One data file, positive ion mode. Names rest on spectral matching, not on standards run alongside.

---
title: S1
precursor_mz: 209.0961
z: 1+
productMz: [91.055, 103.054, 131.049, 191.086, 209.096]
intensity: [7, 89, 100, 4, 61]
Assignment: C15H13O+; most likely C15H12O as [M+H]+. No structure assigned. tR 5.2 min.
Peaks:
- 91.055 = C7H7+
- 103.054 = C8H7+
- 131.049 = C9H7O+ loss of C6H6
- 191.086 = C15H11+ loss of H2O
- 209.096 = precursor
Structure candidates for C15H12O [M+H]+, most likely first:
- Chalcone, O=C(C=Cc1ccccc1)c1ccccc1, p=0.09
- 3,3-diphenylprop-1-en-1-one, O=C=CC(c1ccccc1)c1ccccc1, p=0.08
- none of these, p=0.83

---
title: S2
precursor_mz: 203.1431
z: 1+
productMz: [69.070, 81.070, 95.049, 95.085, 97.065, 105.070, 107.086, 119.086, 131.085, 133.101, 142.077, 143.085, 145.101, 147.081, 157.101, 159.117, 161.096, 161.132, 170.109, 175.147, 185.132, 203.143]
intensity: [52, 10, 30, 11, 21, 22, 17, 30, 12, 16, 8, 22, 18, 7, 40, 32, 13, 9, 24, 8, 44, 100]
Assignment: The ion is C14H19O+. tR 5.2 min.
Peaks:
- 69.070 = C5H9+
- 81.070 = C6H9+
- 95.049 = C6H7O+
- 95.085 = C7H11+
- 97.065 = C6H9O+
- 105.070 = C8H9+ loss of C6H10O
- 107.086 = C8H11+ loss of C6H8O
- 119.086 = C9H11+ loss of C5H8O
- 131.085 = C10H11+ loss of C4H8O
- 133.101 = C10H13+ loss of C4H6O
- 142.077 = C11H10+•
- 143.085 = C11H11+ loss of C3H8O
- 145.101 = C11H13+ loss of C3H6O
- 147.081 = C10H11O+ loss of C4H8
- 157.101 = C12H13+ loss of C2H6O
- 159.117 = C12H15+ loss of C2H4O
- 161.096 = C11H13O+ loss of C3H6
- 161.132 = C12H17+ loss of C2H2O
- 170.109 = C13H14+•
- 175.147 = C13H19+ loss of CO
- 185.132 = C14H17+ loss of H2O
- 203.143 = precursor

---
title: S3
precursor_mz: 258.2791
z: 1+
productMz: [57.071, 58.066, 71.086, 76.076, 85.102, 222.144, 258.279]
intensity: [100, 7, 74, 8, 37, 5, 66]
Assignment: The ion is C16H36NO+. tR 5.2 min.
Peaks:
- 57.071 = C4H9+
- 58.066 = C3H8N+
- 71.086 = C5H11+
- 76.076 = C3H10NO+
- 85.102 = C6H13+
- 258.279 = precursor

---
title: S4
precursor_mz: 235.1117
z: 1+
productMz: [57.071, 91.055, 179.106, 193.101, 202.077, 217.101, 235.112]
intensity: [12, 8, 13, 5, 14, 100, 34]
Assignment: C17H15O+; most likely C17H14O as [M+H]+. No structure assigned. tR 5.3 min.
Peaks:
- 91.055 = C7H7+
- 193.101 = C15H13+ loss of C2H2O
- 202.077 = C16H10+•
- 217.101 = C17H13+ loss of H2O
- 235.112 = precursor
Structure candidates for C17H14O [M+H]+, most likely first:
- CC(=O)C1c2ccccc2C=Cc2ccccc21, p=0.43
- CC12CC(=O)C(c3ccccc31)c1ccccc12, p=0.08
- CC(=O)C12CC(c3ccccc31)c1ccccc12, p=0.05
- CC(=O)c1ccccc1C1C=Cc2ccccc21 (in silico), p=0.03
- none of these, p=0.41

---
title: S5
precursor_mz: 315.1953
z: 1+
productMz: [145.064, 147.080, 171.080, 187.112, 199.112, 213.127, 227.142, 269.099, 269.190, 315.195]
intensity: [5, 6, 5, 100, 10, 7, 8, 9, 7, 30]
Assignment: Putatively 1,4a-dimethyl-9-oxo-7-propan-2-yl-3,4,10,10a-tetrahydro-2H-phenanthrene-1-carboxylic acid (C20H26O3, [M+H]+): C12CC(=O)c3cc(C(C)C)ccc3C1(C)CCCC2(C)C(=O)O. tR 5.3 min.
Peaks:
- 145.064 = C10H9O+
- 147.080 = C10H11O+
- 171.080 = C12H11O+
- 187.112 = C13H15O+
- 199.112 = C14H15O+
- 213.127 = C15H17O+
- 269.190 = C19H25O+ loss of CH2O2
- 315.195 = precursor

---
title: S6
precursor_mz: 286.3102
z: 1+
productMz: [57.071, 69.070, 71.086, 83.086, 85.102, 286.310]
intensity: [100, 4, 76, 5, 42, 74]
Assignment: The ion is C18H40NO+. tR 5.4 min.
Peaks:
- 57.071 = C4H9+
- 69.070 = C5H9+
- 71.086 = C5H11+
- 83.086 = C6H11+
- 85.102 = C6H13+
- 286.310 = precursor

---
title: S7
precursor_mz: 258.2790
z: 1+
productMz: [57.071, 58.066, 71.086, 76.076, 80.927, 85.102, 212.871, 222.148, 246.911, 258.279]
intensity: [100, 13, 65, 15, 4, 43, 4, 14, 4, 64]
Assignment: C16H36NO+; most likely C16H35NO as [M+H]+. No structure assigned. tR 5.7 min.
Peaks:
- 57.071 = C4H9+
- 58.066 = C3H8N+
- 71.086 = C5H11+
- 76.076 = C3H10NO+
- 85.102 = C6H13+
- 258.279 = precursor

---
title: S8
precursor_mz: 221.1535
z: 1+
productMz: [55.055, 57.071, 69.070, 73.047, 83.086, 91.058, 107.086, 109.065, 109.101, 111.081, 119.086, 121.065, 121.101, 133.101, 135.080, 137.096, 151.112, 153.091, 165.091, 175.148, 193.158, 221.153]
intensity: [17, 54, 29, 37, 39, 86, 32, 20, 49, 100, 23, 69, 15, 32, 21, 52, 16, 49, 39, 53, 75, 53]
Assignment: The ion is C14H21O2+. tR 5.7 min.
Peaks:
- 55.055 = C4H7+
- 57.071 = C4H9+
- 69.070 = C5H9+
- 83.086 = C6H11+
- 107.086 = C8H11+
- 109.065 = C7H9O+
- 109.101 = C8H13+
- 111.081 = C7H11O+
- 119.086 = C9H11+
- 121.065 = C8H9O+
- 121.101 = C9H13+
- 133.101 = C10H13+ loss of C4H8O2
- 135.080 = C9H11O+ loss of C5H10O
- 137.096 = C9H13O+ loss of C5H8O
- 151.112 = C10H15O+ loss of C4H6O
- 153.091 = C9H13O2+ loss of C5H8
- 165.091 = C10H13O2+ loss of C4H8
- 175.148 = C13H19+ loss of CH2O2
- 193.158 = C13H21O+ loss of CO
- 221.153 = precursor

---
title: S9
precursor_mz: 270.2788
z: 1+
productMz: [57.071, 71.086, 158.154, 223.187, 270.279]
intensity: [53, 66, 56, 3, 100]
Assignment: C17H36NO+; most likely C17H35NO as [M+H]+. No structure assigned. tR 6.0 min.
Peaks:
- 57.071 = C4H9+
- 71.086 = C5H11+
- 158.154 = C9H20NO+
- 270.279 = precursor
Structure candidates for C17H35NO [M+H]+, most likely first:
- N,N-bis(2-ethylhexyl)formamide, CCCCC(CC)CN(C=O)CC(CC)CCCC, p=0.28
- N,N-dioctylformamide, CCCCCCCCN(C=O)CCCCCCCC, p=0.06
- N-octylnonanamide, CCCCCCCCNC(=O)CCCCCCCC, p=0.04
- none of these, p=0.62

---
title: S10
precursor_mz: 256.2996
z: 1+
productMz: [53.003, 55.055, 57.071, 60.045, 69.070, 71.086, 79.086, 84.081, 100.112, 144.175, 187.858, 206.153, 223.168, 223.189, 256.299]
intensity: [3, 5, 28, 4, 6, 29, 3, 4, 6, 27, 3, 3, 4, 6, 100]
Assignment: The ion is C17H38N+. Likely class: Organonitrogen compounds. tR 6.0 min.
Peaks:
- 55.055 = C4H7+
- 57.071 = C4H9+
- 69.070 = C5H9+
- 71.086 = C5H11+
- 100.112 = C6H14N+
- 144.175 = C9H22N+
- 256.299 = precursor

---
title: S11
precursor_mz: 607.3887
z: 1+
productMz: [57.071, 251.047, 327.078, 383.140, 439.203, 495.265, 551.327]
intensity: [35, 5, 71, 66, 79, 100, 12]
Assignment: C38H56O4P+; most likely C38H55O4P as [M+H]+. No structure assigned. tR 6.1 min.
Peaks:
- 57.071 = C4H9+
- 251.047 = C12H12O4P+
- 327.078 = C18H16O4P+
- 383.140 = C22H24O4P+
- 439.203 = C26H32O4P+
- 495.265 = C30H40O4P+
Structure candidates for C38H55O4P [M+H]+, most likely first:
- CC(C)(C)c1ccc(OP(=O)(Oc2ccc(C(C)(C)C)cc2C(C)(C)C)Oc2ccc(C(C)(C)C)cc2C(C)(C)C)cc1 (in silico), p=0.15
- (2-tert-butylphenyl) bis(2,4-ditert-butylphenyl) phosphate, CC(C)(C)c1ccc(OP(=O)(Oc2ccccc2C(C)(C)C)Oc2ccc(C(C)(C)C)cc2C(C)(C)C)c(C(C)(C)C)c1, p=0.14
- none of these, p=0.71

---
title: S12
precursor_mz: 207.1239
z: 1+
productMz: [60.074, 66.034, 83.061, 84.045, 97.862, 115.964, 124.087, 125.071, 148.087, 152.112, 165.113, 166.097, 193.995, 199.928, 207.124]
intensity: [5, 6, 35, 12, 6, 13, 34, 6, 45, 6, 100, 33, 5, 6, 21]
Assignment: The ion is C10H15N4O+. tR 6.2 min.
Peaks:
- 66.034 = C4H4N+
- 83.061 = C4H7N2+
- 84.045 = C4H6NO+
- 124.087 = C6H10N3+ loss of C4H5NO
- 125.071 = C6H9N2O+ loss of C4H6N2
- 148.087 = C8H10N3+ loss of C2H5NO
- 165.113 = C8H13N4+ loss of C2H2O
- 166.097 = C8H12N3O+ loss of C2H3N
- 207.124 = precursor

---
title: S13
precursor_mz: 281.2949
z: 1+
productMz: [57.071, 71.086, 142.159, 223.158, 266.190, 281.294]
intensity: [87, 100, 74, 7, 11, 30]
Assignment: C18H37N2+; most likely C18H36N2 as [M+H]+. No structure assigned. Likely class: Organonitrogen compounds. tR 6.3 min.
Peaks:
- 57.071 = C4H9+
- 71.086 = C5H11+
- 142.159 = C9H20N+
- 281.294 = precursor

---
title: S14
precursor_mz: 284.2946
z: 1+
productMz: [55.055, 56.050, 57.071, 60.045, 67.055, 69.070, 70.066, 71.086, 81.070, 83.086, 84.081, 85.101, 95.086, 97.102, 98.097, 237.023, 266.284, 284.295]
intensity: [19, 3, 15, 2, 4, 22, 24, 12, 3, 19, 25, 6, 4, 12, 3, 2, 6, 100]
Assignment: C18H38NO+; most likely C18H37NO as [M+H]+. No structure assigned. tR 6.4 min.
Peaks:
- 55.055 = C4H7+
- 56.050 = C3H6N+
- 57.071 = C4H9+
- 60.045 = C2H6NO+
- 67.055 = C5H7+
- 69.070 = C5H9+
- 70.066 = C4H8N+
- 71.086 = C5H11+
- 81.070 = C6H9+
- 83.086 = C6H11+
- 84.081 = C5H10N+
- 85.101 = C6H13+
- 95.086 = C7H11+
- 97.102 = C7H13+
- 98.097 = C6H12N+
- 266.284 = C18H36N+ loss of H2O
- 284.295 = precursor
Structure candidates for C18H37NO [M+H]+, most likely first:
- N-octadecylidenehydroxylamine, CCCCCCCCCCCCCCCCCC=NO, p=0.18
- none of these, p=0.82

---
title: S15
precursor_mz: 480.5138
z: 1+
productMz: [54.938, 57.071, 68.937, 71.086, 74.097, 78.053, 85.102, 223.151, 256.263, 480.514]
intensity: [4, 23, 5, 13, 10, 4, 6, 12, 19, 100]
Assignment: The ion is C32H66NO+. tR 6.6 min.
Peaks:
- 57.071 = C4H9+
- 71.086 = C5H11+
- 74.097 = C4H12N+
- 85.102 = C6H13+
- 256.263 = C16H34NO+
- 480.514 = precursor

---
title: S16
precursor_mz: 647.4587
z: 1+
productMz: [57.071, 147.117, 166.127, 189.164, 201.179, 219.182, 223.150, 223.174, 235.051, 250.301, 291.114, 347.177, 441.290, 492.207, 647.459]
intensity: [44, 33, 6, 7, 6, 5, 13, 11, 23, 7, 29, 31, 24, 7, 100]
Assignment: C42H64O3P+; most likely C42H63O3P as [M+H]+. No structure assigned. Likely class: Benzene and substituted derivatives. tR 7.4 min.
Peaks:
- 57.071 = C4H9+
- 147.117 = C11H15+
- 189.164 = C14H21+
- 235.051 = C12H12O3P+
- 291.114 = C16H20O3P+
- 347.177 = C20H28O3P+
- 647.459 = precursor
Structure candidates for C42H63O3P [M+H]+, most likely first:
- Irgafos 168, CC(C)(C)c1ccc(OP(Oc2ccc(C(C)(C)C)cc2C(C)(C)C)Oc2ccc(C(C)(C)C)cc2C(C)(C)C)c(C(C)(C)C)c1, p=0.30
- tris(3,5-ditert-butylphenyl) phosphite, CC(C)(C)c1cc(OP(Oc2cc(C(C)(C)C)cc(C(C)(C)C)c2)Oc2cc(C(C)(C)C)cc(C(C)(C)C)c2)cc(C(C)(C)C)c1, p=0.07
- none of these, p=0.63

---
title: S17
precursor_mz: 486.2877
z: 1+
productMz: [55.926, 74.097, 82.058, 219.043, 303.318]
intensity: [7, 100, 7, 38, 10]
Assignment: No confident match or formula. tR 7.7 min.

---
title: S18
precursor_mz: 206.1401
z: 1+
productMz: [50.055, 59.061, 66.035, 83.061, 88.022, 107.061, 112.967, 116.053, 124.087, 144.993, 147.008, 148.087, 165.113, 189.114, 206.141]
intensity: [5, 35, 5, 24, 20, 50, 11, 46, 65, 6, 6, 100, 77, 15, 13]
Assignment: The ion is C10H16N5+. tR 8.1 min.
Peaks:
- 59.061 = C2H7N2+
- 66.035 = C4H4N+
- 83.061 = C4H7N2+
- 107.061 = C6H7N2+ loss of C4H9N3
- 124.087 = C6H10N3+ loss of C4H6N2
- 148.087 = C8H10N3+ loss of C2H6N2
- 165.113 = C8H13N4+ loss of C2H3N
- 189.114 = C10H13N4+ loss of NH3
- 206.141 = precursor

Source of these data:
MS platform: Q Exactive HF
Run type: pooled QC
Title: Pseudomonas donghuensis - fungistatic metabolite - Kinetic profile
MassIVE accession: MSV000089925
